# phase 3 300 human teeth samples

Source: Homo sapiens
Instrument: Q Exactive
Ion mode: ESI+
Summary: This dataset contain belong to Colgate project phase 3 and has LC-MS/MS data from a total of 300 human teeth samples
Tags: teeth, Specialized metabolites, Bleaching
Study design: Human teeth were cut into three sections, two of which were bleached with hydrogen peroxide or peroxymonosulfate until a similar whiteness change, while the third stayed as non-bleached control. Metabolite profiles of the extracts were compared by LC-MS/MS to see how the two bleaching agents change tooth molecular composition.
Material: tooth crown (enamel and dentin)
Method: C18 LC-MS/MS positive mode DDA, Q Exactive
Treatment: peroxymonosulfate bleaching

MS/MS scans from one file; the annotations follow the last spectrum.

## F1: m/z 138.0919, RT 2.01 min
strong (>30%): 138.092 [precursor]
medium (5-30%): 82.065 [C5H8N+ loss of C3H4O] 96.045 [C5H6NO+ loss of C3H6] 120.045
weak (<5%): 56.050 [C3H6N+ loss of C5H6O] 58.029 [C2H4NO+ loss of C6H8] 60.968 67.055 [C5H7+ loss of C3H5NO] 68.050 [C4H6N+ loss of C4H6O] 69.089 70.066 [C4H8N+ loss of C4H4O] 81.070 [C6H9+ loss of C2H3NO] 83.061 84.081 [C5H10N+ loss of C3H2O] 93.070 [C7H9+ loss of CH3NO] 95.073 96.068 108.045 [C6H6NO+ loss of C2H6] 109.076 110.060 [C6H8NO+ loss of C2H4] 110.097 [C7H12N+ loss of CO] 121.048
## F2: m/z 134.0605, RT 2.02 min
strong (>30%): 69.034 [C4H5O+ loss of C4H3N] 91.054 [C7H7+ loss of HNCO] 119.050 120.045 [C7H6NO+ loss of CH2]
medium (5-30%): 56.050 80.050 [C5H6N+ loss of C3H2O] 108.045 [C6H6NO+ loss of C2H2] 108.081 118.065 121.089
## F3: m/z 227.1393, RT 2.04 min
strong (>30%): 70.066 [C4H8N+ loss of C7H11NO3]
medium (5-30%): 68.050 [C4H6N+ loss of C7H13NO3] 86.060 [C4H8NO+ loss of C7H11NO2] 86.097 [C5H12N+ loss of C6H7NO3] 87.063 87.100 95.049 [C6H7O+ loss of C5H12N2O2] 99.044 [C5H7O2+ loss of C6H12N2O] 109.064 [C7H9O+ loss of C4H10N2O2] 109.076 [C6H9N2+ loss of C5H10O3] 123.080 [C8H11O+ loss of C3H8N2O2] 154.142 155.070 [C8H11O3+ loss of C3H8N2] 182.136 211.122 213.102
weak (<5%): 72.081 [C4H10N+ loss of C7H9NO3] 81.070 107.085 [C8H11+ loss of C3H8N2O3] 114.092 [C6H12NO+ loss of C5H7NO2] 116.070 141.102 [C7H13N2O+ loss of C4H6O2] 151.075 [C9H11O2+ loss of C2H8N2O] 153.054 156.102 [C8H14NO2+ loss of C3H5NO] 169.097 [C8H13N2O2+ loss of C3H6O] 184.133 [C10H18NO2+ loss of HNCO] 197.092 [C9H13N2O3+ loss of C2H6]
## F4: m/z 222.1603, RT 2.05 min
strong (>30%): 222.161 [precursor]
medium (5-30%): 70.066 [C4H8N+ loss of C8H12N2O] 109.076 [C6H9N2+ loss of C6H11NO] 120.081 [C8H10N+ loss of C4H10N2O] 124.039 177.103 [C10H13N2O+ loss of C2H7N] 204.138 205.098 205.134 [C12H17N2O+ loss of NH3]
weak (<5%): 72.081 [C4H10N+ loss of C8H10N2O] 84.081 [C5H10N+ loss of C7H10N2O] 98.060 [C5H8NO+ loss of C7H12N2] 101.060 112.076 [C6H10NO+ loss of C6H10N2] 124.076 [C7H10NO+ loss of C5H10N2] 126.055 129.103 [C6H13N2O+ loss of C6H7N] 147.044 162.092 [C10H12NO+ loss of C2H8N2] 163.087 [C9H11N2O+ loss of C3H9N] 163.123 [C10H15N2+ loss of C2H5NO] 164.107 [C10H14NO+ loss of C2H6N2] 177.139 [C11H17N2+ loss of CH3NO] 178.086 188.107 195.113 203.118 206.118
## F5: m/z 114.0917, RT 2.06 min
strong (>30%): 97.065 [C6H9O+ loss of NH3] 114.092 [precursor]
medium (5-30%): 69.070 [C5H9+ loss of CH3NO] 71.086 [C5H11+ loss of HNCO] 72.937 79.054 [C6H7+ loss of H2O + NH3] 96.081 [C6H10N+ loss of H2O]
weak (<5%): 55.055 [C4H7+ loss of C2H5NO] 57.034 58.066 [C3H8N+ loss of C3H4O] 67.055 [C5H7+ loss of CH5NO] 68.050 [C4H6N+ loss of C2H6O] 70.066 [C4H8N+ loss of C2H4O] 72.081 [C4H10N+ loss of C2H2O] 81.057 86.060 [C4H8NO+ loss of C2H4] 90.948
## F6: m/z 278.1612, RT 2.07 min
strong (>30%): 97.065 [C6H9O+ loss of C6H15NO5] 115.076 [C6H11O2+ loss of C6H13NO4]
medium (5-30%): 55.055 [C4H7+] 57.034 [C3H5O+] 59.050 [C3H7O+] 69.070 [C5H9+] 70.065 101.060 [C5H9O2+ loss of C7H15NO4] 109.065 [C7H9O+ loss of C5H15NO5] 111.044 [C6H7O2+ loss of C6H17NO4] 120.081 123.081 [C8H11O+ loss of C4H13NO5] 125.060 [C7H9O2+ loss of C5H15NO4] 135.044 [C8H7O2+ loss of C4H17NO4] 143.070 [C7H11O3+ loss of C5H13NO3] 165.091 [C10H13O2+ loss of C2H11NO4] 167.118 169.086 [C9H13O3+ loss of C3H11NO3]
weak (<5%): 84.081 86.097 98.060 98.068 99.044 [C5H7O2+ loss of C7H17NO4] 108.044 116.079 129.102 137.097 149.024
## F7: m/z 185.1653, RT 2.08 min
strong (>30%): 70.066 [C4H8N+ loss of C6H13NO] 168.139 [C10H18NO+ loss of NH3] 185.165 [precursor]
medium (5-30%): 72.081 [C4H10N+ loss of C6H11NO] 84.081 [C5H10N+ loss of C5H11NO] 84.960 86.096 [C5H12N+ loss of C5H9NO] 100.076 [C5H10NO+ loss of C5H11N] 109.065 123.080 125.060 138.092 139.086 139.096 140.108 [C8H14NO+ loss of C2H7N] 158.060 166.086 167.090 168.101
weak (<5%): 84.045 [C4H6NO+ loss of C6H15N] 88.112 [C5H14N+ loss of C5H7NO] 97.065 [C6H9O+ loss of C4H12N2] 112.076 [C6H10NO+ loss of C4H11N] 169.141
## F8: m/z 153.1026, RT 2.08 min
strong (>30%): 153.102 [precursor]
medium (5-30%): 93.070 [C7H9+ loss of CH4N2O] 111.081 [C7H11O+ loss of CH2N2]
weak (<5%): 58.066 [C3H8N+ loss of C5H5NO] 59.073 70.066 [C4H8N+ loss of C4H5NO] 80.050 [C5H6N+ loss of C3H7NO] 84.081 [C5H10N+ loss of C3H3NO] 91.054 [C7H7+ loss of CH6N2O] 95.049 [C6H7O+ loss of C2H6N2] 96.081 [C6H10N+ loss of C2H3NO] 97.076 [C5H9N2+ loss of C3H4O] 101.024 107.086 108.081 [C7H10N+ loss of CH3NO] 111.055 [C5H7N2O+ loss of C3H6] 112.006 124.076 [C7H10NO+ loss of CH3N] 125.071 [C6H9N2O+ loss of C2H4] 125.108 [C7H13N2+ loss of CO] 130.017 135.082 135.092 [C8H11N2+ loss of H2O] 136.040 136.075 [C8H10NO+ loss of NH3] 138.079 [C7H10N2O+•]
## F9: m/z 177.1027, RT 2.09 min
strong (>30%): 120.081 [C8H10N+ loss of C2H3NO] 177.103 [precursor]
medium (5-30%): 105.070 [C8H9+ loss of C2H4N2O] 160.112
weak (<5%): 121.084 150.091 160.076 161.071
## F10: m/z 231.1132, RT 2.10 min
strong (>30%): 214.087 [C13H12NO2+ loss of NH3] 231.112 [precursor]
medium (5-30%): 72.081 [C4H10N+ loss of C9H5NO2] 86.097 173.060 [C11H9O2+ loss of C2H6N2] 185.165 186.092 [C12H12NO+ loss of CH3NO] 213.103 [C13H13N2O+ loss of H2O] 215.089
weak (<5%): 132.102
## F11: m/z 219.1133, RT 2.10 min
strong (>30%): 118.065 [C8H8N+ loss of C4H7NO2] 188.071 [C11H10NO2+ loss of CH5N] 219.113 [precursor]
medium (5-30%): 70.066 [C4H8N+ loss of C8H7NO2] 84.081 [C5H10N+ loss of C7H5NO2] 95.086 [C7H11+ loss of C5H4N2O2] 97.065 [C6H9O+ loss of C6H6N2O] 105.070 [C8H9+ loss of C4H6N2O2] 115.076 [C6H11O2+ loss of C6H4N2] 120.081 [C8H10N+ loss of C4H5NO2] 136.076 [C8H10NO+ loss of C4H5NO] 146.060 [C9H8NO+ loss of C3H7NO] 150.103 160.075 [C10H10NO+ loss of C2H5NO] 161.108 [C10H13N2+ loss of C2H2O2] 165.092 [C10H13O2+ loss of C2H2N2] 177.103 [C10H13N2O+ loss of C2H2O] 183.102 187.087 [C11H11N2O+ loss of CH4O] 191.118 [C11H15N2O+ loss of CO] 200.119 201.102 [C12H13N2O+ loss of H2O] 201.138 202.087 [C12H12NO2+ loss of NH3] 202.121 203.082 [C11H11N2O2+ loss of CH4] 203.119
weak (<5%): 188.107
## F12: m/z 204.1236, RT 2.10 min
strong (>30%): 109.065 [C7H9O+ loss of C2H9NO3] 120.081 169.086 [C9H13O3+ loss of H2O + NH3] 188.107
medium (5-30%): 81.070 [C6H9+ loss of C3H9NO4] 84.081 110.068 111.044 [C6H7O2+ loss of C3H11NO2] 123.081 [C8H11O+ loss of CH7NO3] 127.076 [C7H11O2+ loss of C2H7NO2] 136.076 141.091 [C8H13O2+ loss of CH5NO2] 160.112 161.071 162.091 170.090 174.092 187.123
weak (<5%): 70.065 86.097 110.061 146.097 148.112 151.076 [C9H11O2+ loss of 2 H2O + NH3] 159.092 161.107 177.102 187.086

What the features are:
F1 (138.0919): Ion formula C8H12NO+; adduct and structure open.
F2 (134.0605): Ion formula C8H8NO+; adduct and structure open.
F3 (227.1393): C11H19N2O3+; most likely C11H18N2O3 as [M+H]+. No structure assigned. Likely class: Carboxylic acids and derivatives.
F4 (222.1603): Ion formula C12H20N3O+; adduct and structure open. (p = 0.91)
F5 (114.0917): Ion formula C6H12NO+; adduct and structure open. (p = 1.00)
F6 (278.1612): Ion formula C12H24NO6+; adduct and structure open.
F7 (185.1653): Ion formula C10H21N2O+; adduct and structure open.
F8 (153.1026): Ion formula C8H13N2O+; adduct and structure open. (p = 0.99)
F9 (177.1027): Ion formula C10H13N2O+; adduct and structure open.
F10 (231.1132): C13H15N2O2+; most likely C13H14N2O2 as [M+H]+. No structure assigned.
F11 (219.1133): C12H15N2O2+; most likely C12H14N2O2 as [M+H]+. No structure assigned.
F12 (204.1236): Ion formula C9H18NO4+; adduct and structure open.
